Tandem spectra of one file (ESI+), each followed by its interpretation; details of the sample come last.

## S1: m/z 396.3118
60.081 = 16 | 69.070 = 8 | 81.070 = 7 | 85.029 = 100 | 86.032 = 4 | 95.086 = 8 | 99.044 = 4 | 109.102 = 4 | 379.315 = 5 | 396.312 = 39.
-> Composition C23H42NO4+; not identified further. Confidence 1.00. Retention 5.0 min.

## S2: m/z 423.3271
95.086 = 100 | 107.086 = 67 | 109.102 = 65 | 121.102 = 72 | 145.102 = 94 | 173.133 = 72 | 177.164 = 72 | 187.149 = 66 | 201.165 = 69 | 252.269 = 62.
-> Composition C29H43O2+; not identified further. Confidence 0.92. Retention 5.0 min.

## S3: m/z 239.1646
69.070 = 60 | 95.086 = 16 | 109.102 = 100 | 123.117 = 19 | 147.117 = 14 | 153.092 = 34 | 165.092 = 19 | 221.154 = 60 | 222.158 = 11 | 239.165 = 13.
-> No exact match. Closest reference: 6-[(2Z)-pent-2-en-1-yl]oxan-2-one, CCC=CCC1CCCC(=O)O1 ([M+H]+ 169.1223), shifted by +70.0419 (+C4H6O). That gives C14H22O3 ([M+H]+). The link is tentative. Retention 5.1 min.

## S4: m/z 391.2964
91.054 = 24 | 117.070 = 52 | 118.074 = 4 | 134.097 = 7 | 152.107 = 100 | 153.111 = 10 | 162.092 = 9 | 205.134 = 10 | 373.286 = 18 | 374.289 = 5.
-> Ion C23H39N2O3+, likely [M+H]+ of C23H38N2O3; structure open. Confidence 0.98. Retention 5.1 min.
Structure candidates for C23H38N2O3 [M+H]+, most likely first: CCCCCCCCCCC(=O)NC(C)C(=O)NC(CO)Cc1ccccc1 (in silico) (16%) | none of these (84%)

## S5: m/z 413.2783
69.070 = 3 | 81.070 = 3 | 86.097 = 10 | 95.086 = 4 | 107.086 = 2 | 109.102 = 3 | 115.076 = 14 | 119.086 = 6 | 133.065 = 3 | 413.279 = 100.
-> Ion C23H38N2NaO3+, likely [M+Na]+ of C23H38N2O3; structure open. This ion alone may not settle the call. Confidence 0.92. Retention 5.1 min.

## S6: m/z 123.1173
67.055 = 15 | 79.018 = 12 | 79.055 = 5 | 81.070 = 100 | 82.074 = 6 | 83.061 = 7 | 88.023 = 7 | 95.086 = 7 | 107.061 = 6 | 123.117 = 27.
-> Composition C9H15+; not identified further. Confidence 1.00. Retention 5.2 min.

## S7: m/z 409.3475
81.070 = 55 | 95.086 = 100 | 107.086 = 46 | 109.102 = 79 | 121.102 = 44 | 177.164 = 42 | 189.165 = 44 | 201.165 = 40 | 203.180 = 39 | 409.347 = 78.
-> Composition C29H45O+; not identified further. Confidence 1.00. Retention 5.2 min.

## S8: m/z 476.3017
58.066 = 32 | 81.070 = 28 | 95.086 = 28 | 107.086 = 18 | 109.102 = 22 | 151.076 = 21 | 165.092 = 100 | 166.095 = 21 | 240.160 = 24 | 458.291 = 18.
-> Composition C27H42NO6+; not identified further. Confidence 0.99. Retention 5.3 min.

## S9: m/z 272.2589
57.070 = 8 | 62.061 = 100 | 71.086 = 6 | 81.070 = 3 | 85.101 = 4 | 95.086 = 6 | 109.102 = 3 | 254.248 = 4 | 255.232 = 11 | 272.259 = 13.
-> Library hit: Myristoyl Ethanolamide; C16H33NO2; [M+H]+; CCCCCCCCCCCCCC(=O)NCCO. Branching and double-bond position are not determined by this spectrum. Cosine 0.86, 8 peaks. Retention 5.3 min.

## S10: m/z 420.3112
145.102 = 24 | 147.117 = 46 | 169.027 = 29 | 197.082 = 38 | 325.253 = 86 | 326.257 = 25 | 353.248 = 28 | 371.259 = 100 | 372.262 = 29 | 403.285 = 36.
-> Ion C25H42NO4+, likely [M+NH4]+ of C25H38O4; structure open. Confidence 0.94. Retention 5.3 min.
Structure candidates for C25H38O4 [M+NH4]+, most likely first: COC(=O)CCC(C)C1CCC2C3CCC4CC(=O)CCC4(C)C3CC(=O)C12C (11%) | Methyl 3,6-dioxo-5beta-cholan-24-oate, COC(=O)CCC(C)C1CCC2C3CC(=O)C4CC(=O)CCC4(C)C3CCC12C (4%) | none of these (85%)

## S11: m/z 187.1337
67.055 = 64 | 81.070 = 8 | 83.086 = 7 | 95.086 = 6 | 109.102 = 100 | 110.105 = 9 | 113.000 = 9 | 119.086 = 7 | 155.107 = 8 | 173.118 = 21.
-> Ion C10H19O3+, likely [M+H]+ of C10H18O3; structure open. Confidence 0.98. Retention 5.3 min.
Structure candidates for C10H18O3 [M+H]+, most likely first: Methyl 9-oxononanoate, COC(=O)CCCCCCCC=O (33%) | none of these (67%)

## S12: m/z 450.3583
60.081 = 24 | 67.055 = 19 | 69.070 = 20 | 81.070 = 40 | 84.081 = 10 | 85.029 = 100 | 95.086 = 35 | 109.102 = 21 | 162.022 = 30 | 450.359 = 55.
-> Composition C27H48NO4+; not identified further. Confidence 0.99. Retention 5.3 min.

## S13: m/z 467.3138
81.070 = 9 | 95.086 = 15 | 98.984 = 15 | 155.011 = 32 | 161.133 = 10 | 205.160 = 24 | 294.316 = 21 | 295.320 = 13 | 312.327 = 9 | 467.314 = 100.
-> Ion C28H44NaO4+, likely [M+Na]+ of C28H44O4; structure open. Class: Prenol lipids. This ion alone may not settle the call. Confidence 0.92. Retention 5.4 min.

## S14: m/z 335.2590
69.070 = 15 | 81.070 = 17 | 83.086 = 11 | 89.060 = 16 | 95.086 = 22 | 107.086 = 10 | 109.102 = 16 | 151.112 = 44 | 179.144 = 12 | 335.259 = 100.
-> Composition C21H35O3+; not identified further. Confidence 0.99. Retention 5.5 min.

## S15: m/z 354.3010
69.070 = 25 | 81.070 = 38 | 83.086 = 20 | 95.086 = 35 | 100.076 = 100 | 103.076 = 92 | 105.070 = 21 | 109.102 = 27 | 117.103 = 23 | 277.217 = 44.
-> Composition C21H40NO3+; not identified further. Confidence 0.92. Retention 5.6 min.

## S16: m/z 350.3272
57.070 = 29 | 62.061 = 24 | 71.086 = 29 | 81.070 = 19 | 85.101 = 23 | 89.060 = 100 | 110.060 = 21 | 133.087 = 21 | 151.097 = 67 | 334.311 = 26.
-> Composition C19H44NO4+; not identified further. Confidence 0.96. Retention 5.6 min.

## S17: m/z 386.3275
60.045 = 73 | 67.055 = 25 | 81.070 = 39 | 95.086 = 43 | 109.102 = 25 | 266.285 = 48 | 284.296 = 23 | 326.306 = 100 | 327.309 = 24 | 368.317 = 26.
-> Composition C22H44NO4+; not identified further. Confidence 1.00. Retention 5.6 min.

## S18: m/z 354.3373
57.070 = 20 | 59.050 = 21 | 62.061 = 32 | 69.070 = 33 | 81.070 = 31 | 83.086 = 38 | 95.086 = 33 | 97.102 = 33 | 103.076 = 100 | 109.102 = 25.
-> Composition C22H44NO2+; not identified further. Confidence 0.99. Retention 5.7 min.

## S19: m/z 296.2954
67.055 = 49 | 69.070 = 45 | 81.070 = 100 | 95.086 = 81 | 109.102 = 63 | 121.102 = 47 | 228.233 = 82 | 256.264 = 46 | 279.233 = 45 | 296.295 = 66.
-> Ion C19H38NO+, likely [M+H]+ of C19H37NO; structure open. Confidence 0.75. Retention 5.7 min.

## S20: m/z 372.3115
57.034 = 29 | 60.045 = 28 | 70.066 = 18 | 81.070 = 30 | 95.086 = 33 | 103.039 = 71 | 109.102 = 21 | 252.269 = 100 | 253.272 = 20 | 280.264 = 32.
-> Ion formula probably C21H42NO4+. Confidence 0.59. Retention 5.8 min.

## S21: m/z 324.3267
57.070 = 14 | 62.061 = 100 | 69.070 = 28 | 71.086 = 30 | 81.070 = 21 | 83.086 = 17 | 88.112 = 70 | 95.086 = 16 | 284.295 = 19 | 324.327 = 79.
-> Composition C21H42NO+; not identified further. Confidence 1.00. Retention 5.8 min.

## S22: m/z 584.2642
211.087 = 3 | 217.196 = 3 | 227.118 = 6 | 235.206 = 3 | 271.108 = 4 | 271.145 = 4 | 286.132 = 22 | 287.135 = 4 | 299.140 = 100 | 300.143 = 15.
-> Unknown. Retention 5.9 min.

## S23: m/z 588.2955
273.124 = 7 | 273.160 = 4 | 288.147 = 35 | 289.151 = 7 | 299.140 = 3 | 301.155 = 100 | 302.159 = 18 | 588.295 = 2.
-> No confident match or formula. Retention 6.0 min.

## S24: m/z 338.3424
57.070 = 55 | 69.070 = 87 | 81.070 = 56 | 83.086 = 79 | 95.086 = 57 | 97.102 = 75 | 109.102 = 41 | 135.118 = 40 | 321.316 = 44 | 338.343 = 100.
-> Composition C22H44NO+; not identified further. Class: Fatty Acyls. Confidence 1.00. Retention 6.1 min.

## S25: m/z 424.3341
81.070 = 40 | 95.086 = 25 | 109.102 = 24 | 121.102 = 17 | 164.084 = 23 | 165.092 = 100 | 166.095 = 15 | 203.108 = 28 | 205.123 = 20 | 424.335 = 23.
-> Precursor ion composition C29H44O2+; no structure assigned. Retention 6.1 min.

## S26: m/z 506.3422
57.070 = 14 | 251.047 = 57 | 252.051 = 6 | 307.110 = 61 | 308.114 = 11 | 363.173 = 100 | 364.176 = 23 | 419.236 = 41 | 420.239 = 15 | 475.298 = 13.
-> Not annotated. Retention 6.2 min.

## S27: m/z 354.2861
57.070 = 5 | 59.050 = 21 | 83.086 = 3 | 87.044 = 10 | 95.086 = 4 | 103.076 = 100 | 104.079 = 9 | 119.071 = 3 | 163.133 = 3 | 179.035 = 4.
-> Ion C17H40NO6+, likely [M+NH4]+ of C17H36O6; structure open. Confidence 0.92. Retention 6.2 min.
Structure candidates for C17H36O6 [M+NH4]+, most likely first: CCCCOCCOCCOCOCCOCCOCCCC (42%) | none of these (58%)

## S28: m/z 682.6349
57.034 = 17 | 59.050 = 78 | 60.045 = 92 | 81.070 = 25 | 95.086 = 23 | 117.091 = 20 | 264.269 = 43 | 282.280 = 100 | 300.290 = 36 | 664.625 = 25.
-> Ion C42H84NO5+, likely [M+H]+ of C42H83NO5; structure open. Confidence 0.96. Retention 6.3 min.

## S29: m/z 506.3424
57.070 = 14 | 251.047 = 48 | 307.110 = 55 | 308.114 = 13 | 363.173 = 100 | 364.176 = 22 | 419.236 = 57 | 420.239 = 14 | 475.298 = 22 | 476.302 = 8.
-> No confident match or formula. Retention 6.3 min.

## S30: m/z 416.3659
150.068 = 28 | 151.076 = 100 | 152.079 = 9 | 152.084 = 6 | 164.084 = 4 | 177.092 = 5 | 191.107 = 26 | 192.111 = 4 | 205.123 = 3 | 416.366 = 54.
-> Not annotated. Retention 6.6 min.

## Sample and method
Species: Mus musculus
Acquired on: Q-Exactive
Material: feces
Genotype: Apoe knockout
Dataset: ApoEKO IHC mousegut
